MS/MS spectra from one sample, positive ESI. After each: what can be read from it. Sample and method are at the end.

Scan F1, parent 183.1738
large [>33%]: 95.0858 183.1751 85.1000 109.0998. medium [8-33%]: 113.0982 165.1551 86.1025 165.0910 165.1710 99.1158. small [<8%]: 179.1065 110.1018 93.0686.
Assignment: The ion is C12H23O+. (p = 1.00). Retention time: 379 s.
Chance of each structure for C12H24O2 [M+H-H2O]+: Dodecanoic acid, CCCCCCCCCCCC(=O)O: 0.47 | none of these: 0.53
Peak formulas, by exact mass: 183.1751 = C12H23O+ (precursor) | 109.0998 = C8H13+ (C4H10O lost) | 99.1158 = C7H15+ (C5H8O lost) | 95.0858 = C7H11+ (C5H12O lost) | 85.1000 = C6H13+ (C6H10O lost)

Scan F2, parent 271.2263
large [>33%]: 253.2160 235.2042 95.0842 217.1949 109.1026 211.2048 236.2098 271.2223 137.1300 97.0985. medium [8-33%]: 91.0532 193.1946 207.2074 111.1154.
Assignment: The ion is C16H31O3+. (p = 0.99). Retention time: 380 s.
Peak formulas, by exact mass: 253.2160 = C16H29O2+ (H2O lost) | 235.2042 = C16H27O+ (2 H2O lost) | 217.1949 = C16H25+ (3 H2O lost) | 211.2048 = C14H27O+ (C2H4O2 lost) | 193.1946 = C14H25+ (C2H6O3 lost) | 95.0842 = C7H11+ (C9H20O3 lost) | 91.0532 = C7H7+ (C9H24O3 lost)

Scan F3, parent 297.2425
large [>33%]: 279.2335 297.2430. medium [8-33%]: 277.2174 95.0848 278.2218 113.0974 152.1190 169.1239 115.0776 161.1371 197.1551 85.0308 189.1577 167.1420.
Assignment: The ion is C18H33O3+. (p = 0.99). Retention time: 381 s.
Peak formulas, by exact mass: 297.2430 = C18H33O3+ (precursor) | 279.2335 = C18H31O2+ (H2O lost) | 197.1551 = C12H21O2+ (C6H12O lost) | 167.1420 = C11H19O+ (C7H14O2 lost) | 95.0848 = C7H11+

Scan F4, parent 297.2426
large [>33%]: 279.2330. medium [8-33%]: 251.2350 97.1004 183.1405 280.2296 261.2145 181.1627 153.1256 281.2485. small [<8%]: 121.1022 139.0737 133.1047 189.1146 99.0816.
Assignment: The ion is C18H33O3+. (p = 1.00). Retention time: 388 s.
Peak formulas, by exact mass: 279.2330 = C18H31O2+ (H2O lost) | 251.2350 = C17H31O+ (CH2O2 lost) | 121.1022 = C9H13+ (C9H20O3 lost) | 99.0816 = C6H11O+ (C12H22O2 lost) | 97.1004 = C7H13+

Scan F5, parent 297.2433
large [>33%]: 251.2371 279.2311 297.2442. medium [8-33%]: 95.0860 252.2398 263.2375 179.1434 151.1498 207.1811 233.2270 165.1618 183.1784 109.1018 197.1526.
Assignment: The ion is C18H33O3+. (p = 0.93). Retention time: 389 s.
Peak formulas, by exact mass: 297.2442 = C18H33O3+ (precursor) | 279.2311 = C18H31O2+ (H2O lost) | 251.2371 = C17H31O+ (CH2O2 lost) | 233.2270 = C17H29+ (CH2O2 + H2O lost) | 197.1526 = C12H21O2+ (C6H12O lost) | 179.1434 = C12H19O+ (C6H14O2 lost) | 109.1018 = C8H13+ (C10H20O3 lost) | 95.0860 = C7H11+

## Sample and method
Source: Homo sapiens
Instrument: maXis
Preparation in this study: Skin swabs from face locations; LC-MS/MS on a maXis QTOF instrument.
Treatment: Colgate facial cleanser
Time: day 14, 24 hours after use
Material: facial skin swab
Title: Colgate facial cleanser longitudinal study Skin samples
